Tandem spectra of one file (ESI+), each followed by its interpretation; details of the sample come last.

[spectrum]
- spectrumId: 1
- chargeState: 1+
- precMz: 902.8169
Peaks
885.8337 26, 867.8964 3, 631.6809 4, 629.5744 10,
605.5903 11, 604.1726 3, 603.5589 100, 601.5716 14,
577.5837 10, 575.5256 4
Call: Ion formula C57H108NO6+; adduct and structure open. Class: Glycerolipids. Retention 1700 s.
Assigned peaks: 629.5744 C38H77O6+; 605.5903 C40H77O3+

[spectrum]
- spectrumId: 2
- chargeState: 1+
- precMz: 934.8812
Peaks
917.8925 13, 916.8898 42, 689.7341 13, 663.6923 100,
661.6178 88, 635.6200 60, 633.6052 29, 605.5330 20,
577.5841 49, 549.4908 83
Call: Ion formula C59H116NO6+; adduct and structure open. Class: Glycerolipids. Retention 1782 s.
Assigned peaks: 549.4908 C35H65O4+

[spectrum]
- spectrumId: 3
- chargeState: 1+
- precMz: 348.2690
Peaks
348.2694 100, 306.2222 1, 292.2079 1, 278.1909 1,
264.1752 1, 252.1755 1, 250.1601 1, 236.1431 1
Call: Ion formula C25H34N+; adduct and structure open. Retention 860 s.
Assigned peaks: 348.2694 C25H34N+ precursor; 306.2222 C22H28N+ loss of C3H6; 278.1909 C20H24N+ loss of C5H10; 264.1752 C19H22N+ loss of C6H12; 252.1755 C18H22N+ loss of C7H12; 250.1601 C18H20N+ loss of C7H14; 236.1431 C17H18N+ loss of C8H16

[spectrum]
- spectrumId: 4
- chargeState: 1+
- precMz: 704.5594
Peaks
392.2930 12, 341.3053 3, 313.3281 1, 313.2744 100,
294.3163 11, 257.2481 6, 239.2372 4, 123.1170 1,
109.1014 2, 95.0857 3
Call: Lipid PE O-34:1 (C39H78NO7P, [M+H]+), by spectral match. Retention 1384 s.
Assigned peaks: 392.2930 C20H43NO4P+; 341.3053 C21H41O3+; 313.2744 C19H37O3+; 294.3163 C20H40N+; 257.2481 C16H33O2+; 239.2372 C16H31O+; 123.1170 C9H15+; 109.1014 C8H13+; 95.0857 C7H11+

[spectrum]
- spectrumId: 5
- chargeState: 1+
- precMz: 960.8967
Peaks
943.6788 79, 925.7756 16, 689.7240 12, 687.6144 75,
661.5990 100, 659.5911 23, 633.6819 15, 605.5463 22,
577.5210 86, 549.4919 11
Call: Ion formula C61H118NO6+; adduct and structure open. Class: Glycerolipids. Retention 1771 s.
Assigned peaks: 687.6144 C44H81NO4+•; 661.5990 C42H79NO4+•; 577.5210 C37H69O4+

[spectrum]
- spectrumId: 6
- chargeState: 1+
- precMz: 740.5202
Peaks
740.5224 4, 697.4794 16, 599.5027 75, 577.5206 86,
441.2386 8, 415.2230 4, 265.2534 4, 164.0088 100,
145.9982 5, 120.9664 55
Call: C39H76NNaO8P+; most likely C39H76NO8P as [M+Na]+. No structure assigned. Retention 1260 s.
Assigned peaks: 740.5224 C39H76NNaO8P+ precursor; 697.4794 C37H71NaO8P+ loss of C2H5N; 599.5027 C37H68NaO4+ loss of C2H8NO4P; 577.5206 C37H69O4+ loss of C2H7NNaO4P; 441.2386 C21H39NaO6P+; 164.0088 C2H8NNaO4P+; 145.9982 C2H6NNaO3P+

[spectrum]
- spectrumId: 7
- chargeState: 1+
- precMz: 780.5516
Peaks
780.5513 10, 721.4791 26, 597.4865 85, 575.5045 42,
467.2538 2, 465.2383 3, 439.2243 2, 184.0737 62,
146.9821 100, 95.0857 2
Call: C42H80NNaO8P+; most likely C42H80NO8P as [M+Na]+. No structure assigned. Class: Glycerophospholipids. Retention 1156 s.
Assigned peaks: 780.5513 C42H80NNaO8P+ precursor; 721.4791 C39H71NaO8P+ loss of C3H9N; 575.5045 C37H67O4+; 146.9821 C2H5NaO4P+

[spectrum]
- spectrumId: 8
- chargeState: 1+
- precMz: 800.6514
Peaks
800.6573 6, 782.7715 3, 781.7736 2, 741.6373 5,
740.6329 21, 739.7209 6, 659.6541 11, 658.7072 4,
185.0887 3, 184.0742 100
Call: ether phosphatidylcholine; PC O-38:2; C46H90NO7P; [M+H]+. Retention 1388 s.
Assigned peaks: 800.6573 C46H91NO7P+ precursor; 740.6329 C44H87NO5P+ loss of C2H4O2; 184.0742 C5H15NO4P+

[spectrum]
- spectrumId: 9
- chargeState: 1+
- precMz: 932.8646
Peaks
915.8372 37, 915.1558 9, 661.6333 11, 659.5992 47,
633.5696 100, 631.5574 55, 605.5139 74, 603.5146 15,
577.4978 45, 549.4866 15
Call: Ion formula C59H114NO6+; adduct and structure open. Retention 1744 s.
Assigned peaks: 915.8372 C59H111O6+ loss of NH3; 659.5992 C43H79O4+; 633.5696 C40H75NO4+•; 605.5139 C38H69O5+; 549.4866 C35H65O4+

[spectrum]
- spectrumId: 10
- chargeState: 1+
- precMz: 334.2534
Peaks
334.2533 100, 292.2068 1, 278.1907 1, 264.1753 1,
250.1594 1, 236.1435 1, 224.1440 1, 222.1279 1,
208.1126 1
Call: Ion formula C24H32N+; adduct and structure open. Retention 808 s.
Assigned peaks: 334.2533 C24H32N+ precursor; 292.2068 C21H26N+ loss of C3H6; 278.1907 C20H24N+ loss of C4H8; 264.1753 C19H22N+ loss of C5H10; 250.1594 C18H20N+ loss of C6H12; 236.1435 C17H18N+ loss of C7H14; 224.1440 C16H18N+ loss of C8H14; 222.1279 C16H16N+ loss of C8H16; 208.1126 C15H14N+ loss of C9H18

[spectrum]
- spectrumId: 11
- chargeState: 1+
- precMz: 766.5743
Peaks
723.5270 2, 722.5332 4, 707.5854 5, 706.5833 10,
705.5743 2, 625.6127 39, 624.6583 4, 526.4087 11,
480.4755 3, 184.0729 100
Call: [M+H]+ of PC O-36:5, C44H80NO7P (rule-based lipid annotation). Retention 1188 s.
Assigned peaks: 184.0729 C5H15NO4P+

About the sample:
Source: Homo sapiens
Mass spectrometer: LTQ Orbitrap Velos
Material: cells
Treatment: viral protein NSP5 C145A mutant plasmid
Strain: HEK293T
Time: 48 h
Dataset: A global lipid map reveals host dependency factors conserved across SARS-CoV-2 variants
